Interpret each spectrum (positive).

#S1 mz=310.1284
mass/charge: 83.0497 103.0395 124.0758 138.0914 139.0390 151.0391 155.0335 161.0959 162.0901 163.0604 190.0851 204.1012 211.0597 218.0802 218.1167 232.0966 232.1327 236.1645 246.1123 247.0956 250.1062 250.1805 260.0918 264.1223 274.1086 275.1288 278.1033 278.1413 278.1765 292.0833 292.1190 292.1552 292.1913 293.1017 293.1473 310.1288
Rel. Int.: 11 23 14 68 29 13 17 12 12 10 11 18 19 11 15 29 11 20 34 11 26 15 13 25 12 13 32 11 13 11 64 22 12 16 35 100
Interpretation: Composition C15H20NO6+; not identified further. Elutes at 4.1 min.
Fragment ions: 83.0497: C5H7O+; 103.0395: C4H7O3+; 124.0758: C7H10NO+; 138.0914: C8H12NO+; 139.0390: C7H7O3+; 151.0391: C8H7O3+; 155.0335: C7H7O4+; 161.0959: C11H13O+; 163.0604: C6H11O5+; 232.0966: C13H14NO3+ (C2H6O3 lost); 246.1123: C14H16NO3+ (CH2O2 + H2O lost); 260.0918: C14H14NO4+ (CH6O2 lost); 274.1086: C15H16NO4+ (2 H2O lost); 278.1033: C14H16NO5+ (CH4O lost); 292.1190: C15H18NO5+ (H2O lost); 293.1017: C15H17O6+ (NH3 lost); 310.1288: precursor

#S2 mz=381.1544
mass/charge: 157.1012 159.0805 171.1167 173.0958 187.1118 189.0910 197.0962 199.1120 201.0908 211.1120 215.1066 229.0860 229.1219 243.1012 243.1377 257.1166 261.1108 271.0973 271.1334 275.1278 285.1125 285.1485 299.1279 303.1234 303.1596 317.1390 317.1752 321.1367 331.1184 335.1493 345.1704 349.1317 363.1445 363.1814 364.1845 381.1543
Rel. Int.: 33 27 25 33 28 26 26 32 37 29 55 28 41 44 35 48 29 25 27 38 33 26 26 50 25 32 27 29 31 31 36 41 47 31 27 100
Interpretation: Ion C19H25O8+, likely [M+H]+ of C19H24O8; structure open. Elutes at 5.9 min.
Fragment ions: 157.1012: C12H13+; 159.0805: C11H11O+; 171.1167: C13H15+; 173.0958: C12H13O+; 187.1118: C13H15O+; 189.0910: C12H13O2+; 197.0962: C14H13O+; 199.1120: C14H15O+; 201.0908: C13H13O2+; 211.1120: C15H15O+; 215.1066: C14H15O2+; 229.0860: C14H13O3+; 243.1377: C16H19O2+; 271.0973: C16H15O4+; 271.1334: C17H19O3+; 275.1278: C16H19O4+; 285.1125: C17H17O4+ (C2H8O4 lost); 285.1485: C18H21O3+ (CH4O5 lost); 299.1279: C18H19O4+ (CH6O4 lost); 303.1234: C17H19O5+ (C2H6O3 lost); 303.1596: C18H23O4+ (CH2O4 lost); 317.1390: C18H21O5+ (CH2O2 + H2O lost); 331.1184: C18H19O6+ (CH6O2 lost); 335.1493: C18H23O6+ (CH2O2 lost); 363.1445: C19H23O7+ (H2O lost); 381.1543: precursor

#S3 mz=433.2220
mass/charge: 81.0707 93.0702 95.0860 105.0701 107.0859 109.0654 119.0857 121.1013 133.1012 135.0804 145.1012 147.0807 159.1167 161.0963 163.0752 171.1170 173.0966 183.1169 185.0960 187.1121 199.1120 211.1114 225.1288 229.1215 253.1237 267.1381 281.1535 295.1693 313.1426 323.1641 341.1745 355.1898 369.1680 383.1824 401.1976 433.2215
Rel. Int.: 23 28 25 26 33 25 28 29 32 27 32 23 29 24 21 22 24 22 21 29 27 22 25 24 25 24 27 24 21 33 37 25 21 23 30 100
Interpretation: Composition C24H33O7+; not identified further. Elutes at 9.9 min.
Fragment ions: 81.0707: C6H9+; 93.0702: C7H9+; 95.0860: C7H11+; 105.0701: C8H9+; 107.0859: C8H11+; 109.0654: C7H9O+; 119.0857: C9H11+; 121.1013: C9H13+; 133.1012: C10H13+; 135.0804: C9H11O+; 145.1012: C11H13+; 147.0807: C10H11O+; 159.1167: C12H15+; 161.0963: C11H13O+; 163.0752: C10H11O2+; 171.1170: C13H15+; 173.0966: C12H13O+; 183.1169: C14H15+; 185.0960: C13H13O+; 187.1121: C13H15O+; 199.1120: C14H15O+; 211.1114: C15H15O+; 225.1288: C16H17O+; 253.1237: C17H17O2+; 267.1381: C18H19O2+; 281.1535: C19H21O2+; 295.1693: C20H23O2+; 323.1641: C21H23O3+; 341.1745: C21H25O4+ (C3H8O3 lost); 401.1976: C23H29O6+ (CH4O lost); 433.2215: precursor

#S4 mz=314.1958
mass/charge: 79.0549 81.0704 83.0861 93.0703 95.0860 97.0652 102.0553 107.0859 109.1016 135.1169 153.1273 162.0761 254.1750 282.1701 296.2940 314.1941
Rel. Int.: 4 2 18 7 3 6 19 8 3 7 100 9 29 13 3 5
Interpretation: Composition C16H28NO5+; not identified further. Class: Carboxylic acids and derivatives. Elutes at 9.9 min.
Fragment ions: 83.0861: C6H11+; 93.0703: C7H9+; 97.0652: C6H9O+; 102.0553: C4H8NO2+; 107.0859: C8H11+; 135.1169: C10H15+; 153.1273: C10H17O+; 162.0761: C6H12NO4+; 254.1750: C14H24NO3+ (C2H4O2 lost); 282.1701: C15H24NO4+ (CH4O lost); 314.1941: precursor

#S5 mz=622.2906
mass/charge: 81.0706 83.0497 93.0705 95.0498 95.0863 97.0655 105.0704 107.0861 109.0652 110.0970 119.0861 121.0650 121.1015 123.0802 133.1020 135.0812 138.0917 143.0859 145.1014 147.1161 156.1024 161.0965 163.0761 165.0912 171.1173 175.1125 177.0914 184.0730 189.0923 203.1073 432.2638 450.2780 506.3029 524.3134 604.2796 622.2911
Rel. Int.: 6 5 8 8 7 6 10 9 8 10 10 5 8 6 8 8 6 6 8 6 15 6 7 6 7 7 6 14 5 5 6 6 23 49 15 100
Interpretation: Best formula C28H49NO10P2 as [M+H]+; not identified further. Elutes at 10.2 min.
Fragment ions: 81.0706: C6H9+; 83.0497: C5H7O+; 93.0705: C7H9+; 95.0498: C6H7O+; 95.0863: C7H11+; 97.0655: C6H9O+; 105.0704: C8H9+; 107.0861: C8H11+; 109.0652: C7H9O+; 110.0970: C7H12N+; 119.0861: C9H11+; 121.0650: C8H9O+; 121.1015: C9H13+; 123.0802: C8H11O+; 133.1020: C10H13+; 135.0812: C9H11O+; 138.0917: C8H12NO+; 143.0859: C11H11+; 145.1014: C11H13+; 156.1024: C8H14NO2+; 161.0965: C11H13O+; 163.0761: C10H11O2+; 165.0912: C10H13O2+; 171.1173: C13H15+; 175.1125: C12H15O+; 177.0914: C11H13O2+; 184.0730: C5H15NO4P+; 189.0923: C12H13O2+; 203.1073: C13H15O2+; 432.2638: C18H44NO6P2+; 450.2780: C25H41NO4P+; 524.3134: C28H47NO6P+ (H3PO4 lost); 604.2796: C28H48NO9P2+ (H2O lost); 622.2911: precursor

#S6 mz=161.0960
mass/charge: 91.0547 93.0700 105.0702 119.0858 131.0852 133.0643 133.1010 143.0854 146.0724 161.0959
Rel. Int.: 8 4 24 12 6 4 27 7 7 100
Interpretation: Composition C11H13O+; not identified further. Elutes at 10.4 min.
Fragment ions: 91.0547: C7H7+ (C4H6O lost); 93.0700: C7H9+ (C4H4O lost); 105.0702: C8H9+ (C3H4O lost); 119.0858: C9H11+ (C2H2O lost); 131.0852: C10H11+ (CH2O lost); 133.0643: C9H9O+ (C2H4 lost); 133.1010: C10H13+ (CO lost); 143.0854: C11H11+ (H2O lost); 146.0724: C10H10O+•; 161.0959: precursor

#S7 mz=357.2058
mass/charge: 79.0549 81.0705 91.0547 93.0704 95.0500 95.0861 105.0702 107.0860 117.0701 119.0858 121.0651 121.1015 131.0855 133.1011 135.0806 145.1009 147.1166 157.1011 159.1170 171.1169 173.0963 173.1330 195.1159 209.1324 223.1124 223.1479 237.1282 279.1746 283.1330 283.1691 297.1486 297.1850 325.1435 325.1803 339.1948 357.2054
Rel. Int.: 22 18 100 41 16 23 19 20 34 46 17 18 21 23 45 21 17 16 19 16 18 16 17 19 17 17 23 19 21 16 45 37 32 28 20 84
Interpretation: Composition C22H29O4+; not identified further. Elutes at 10.4 min.
Fragment ions: 79.0549: C6H7+; 81.0705: C6H9+; 91.0547: C7H7+; 93.0704: C7H9+; 95.0500: C6H7O+; 95.0861: C7H11+; 105.0702: C8H9+; 107.0860: C8H11+; 117.0701: C9H9+; 119.0858: C9H11+; 121.0651: C8H9O+; 121.1015: C9H13+; 131.0855: C10H11+; 133.1011: C10H13+; 135.0806: C9H11O+; 145.1009: C11H13+; 147.1166: C11H15+; 157.1011: C12H13+; 159.1170: C12H15+; 171.1169: C13H15+; 173.0963: C12H13O+; 173.1330: C13H17+; 209.1324: C16H17+; 223.1124: C16H15O+; 223.1479: C17H19+; 237.1282: C17H17O+; 279.1746: C20H23O+ (C2H6O3 lost); 283.1330: C18H19O3+ (C4H10O lost); 283.1691: C19H23O2+ (C3H6O2 lost); 297.1486: C19H21O3+ (C3H8O lost); 297.1850: C20H25O2+ (C2H4O2 lost); 325.1803: C21H25O3+ (CH4O lost); 357.2054: precursor

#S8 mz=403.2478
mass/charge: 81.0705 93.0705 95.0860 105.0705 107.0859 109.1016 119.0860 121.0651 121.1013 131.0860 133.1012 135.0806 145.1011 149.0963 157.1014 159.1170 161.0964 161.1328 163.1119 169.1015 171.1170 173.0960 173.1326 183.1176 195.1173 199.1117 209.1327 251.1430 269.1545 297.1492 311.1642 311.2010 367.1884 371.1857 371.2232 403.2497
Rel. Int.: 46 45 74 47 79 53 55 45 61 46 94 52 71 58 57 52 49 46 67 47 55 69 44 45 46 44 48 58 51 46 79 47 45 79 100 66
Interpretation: Composition C24H35O5+; not identified further. Elutes at 10.5 min.
Fragment ions: 81.0705: C6H9+; 93.0705: C7H9+; 95.0860: C7H11+; 105.0705: C8H9+; 107.0859: C8H11+; 109.1016: C8H13+; 119.0860: C9H11+; 121.0651: C8H9O+; 121.1013: C9H13+; 131.0860: C10H11+; 133.1012: C10H13+; 135.0806: C9H11O+; 145.1011: C11H13+; 149.0963: C10H13O+; 157.1014: C12H13+; 159.1170: C12H15+; 161.0964: C11H13O+; 161.1328: C12H17+; 163.1119: C11H15O+; 169.1015: C13H13+; 171.1170: C13H15+; 173.0960: C12H13O+; 173.1326: C13H17+; 183.1176: C14H15+; 195.1173: C15H15+; 199.1117: C14H15O+; 209.1327: C16H17+; 269.1545: C18H21O2+; 311.2010: C21H27O2+ (C3H8O3 lost); 371.2232: C23H31O4+ (CH4O lost); 403.2497: precursor

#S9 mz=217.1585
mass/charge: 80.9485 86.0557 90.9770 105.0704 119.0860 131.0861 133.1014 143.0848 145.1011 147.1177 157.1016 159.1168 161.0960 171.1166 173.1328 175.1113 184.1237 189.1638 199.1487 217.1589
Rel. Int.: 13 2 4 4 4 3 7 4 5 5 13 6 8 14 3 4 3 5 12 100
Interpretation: Composition C15H21O+; not identified further. Elutes at 10.6 min.
Fragment ions: 105.0704: C8H9+; 119.0860: C9H11+ (C6H10O lost); 131.0861: C10H11+ (C5H10O lost); 133.1014: C10H13+ (C5H8O lost); 145.1011: C11H13+ (C4H8O lost); 147.1177: C11H15+ (C4H6O lost); 157.1016: C12H13+ (C3H8O lost); 159.1168: C12H15+ (C3H6O lost); 161.0960: C11H13O+ (C4H8 lost); 171.1166: C13H15+ (C2H6O lost); 173.1328: C13H17+ (C2H4O lost); 175.1113: C12H15O+ (C3H6 lost); 189.1638: C14H21+ (CO lost); 199.1487: C15H19+ (H2O lost); 217.1589: precursor

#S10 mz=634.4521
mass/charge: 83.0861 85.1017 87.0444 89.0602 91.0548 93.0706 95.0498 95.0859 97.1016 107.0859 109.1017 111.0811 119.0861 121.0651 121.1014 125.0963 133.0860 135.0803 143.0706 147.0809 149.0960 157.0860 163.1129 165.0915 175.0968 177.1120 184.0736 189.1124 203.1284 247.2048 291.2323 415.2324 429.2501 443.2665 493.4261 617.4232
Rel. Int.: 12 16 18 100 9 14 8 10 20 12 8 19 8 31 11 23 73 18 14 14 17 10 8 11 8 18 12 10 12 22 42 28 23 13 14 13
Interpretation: Composition C33H64NO10+; not identified further. Elutes at 10.7 min.
Fragment ions: 83.0861: C6H11+; 85.1017: C6H13+; 87.0444: C4H7O2+; 89.0602: C4H9O2+; 91.0548: C7H7+; 93.0706: C7H9+; 95.0498: C6H7O+; 95.0859: C7H11+; 97.1016: C7H13+; 107.0859: C8H11+; 109.1017: C8H13+; 111.0811: C7H11O+; 119.0861: C9H11+; 121.0651: C8H9O+; 121.1014: C9H13+; 125.0963: C8H13O+; 133.0860: C6H13O3+; 135.0803: C9H11O+; 143.0706: C7H11O3+; 147.0809: C10H11O+; 149.0960: C10H13O+; 157.0860: C8H13O3+; 163.1129: C11H15O+; 165.0915: C10H13O2+; 175.0968: C8H15O4+; 177.1120: C8H17O4+; 184.0736: C9H12O4+•; 189.1124: C9H17O4+; 203.1284: C10H19O4+; 291.2323: C19H31O2+; 493.4261: C31H57O4+

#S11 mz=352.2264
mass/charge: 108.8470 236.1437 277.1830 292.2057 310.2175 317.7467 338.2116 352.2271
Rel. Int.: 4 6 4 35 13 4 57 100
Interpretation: Ion C23H30NO2+, likely [M+H]+ of C23H29NO2; structure open. Elutes at 11.3 min.
Fragment ions: 236.1437: C17H18N+; 292.2057: C21H26N+ (C2H4O2 lost); 310.2175: C21H28NO+ (C2H2O lost); 338.2116: C22H28NO2+ (CH2 lost); 352.2271: precursor

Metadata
Source given for the study: environmental samples
Mass spectrometer: Q Exactive
Study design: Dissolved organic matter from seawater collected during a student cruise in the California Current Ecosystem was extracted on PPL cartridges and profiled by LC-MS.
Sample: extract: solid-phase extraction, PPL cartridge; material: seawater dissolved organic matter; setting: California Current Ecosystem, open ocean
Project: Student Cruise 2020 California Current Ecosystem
Keywords: DOM, Ocean, CCE
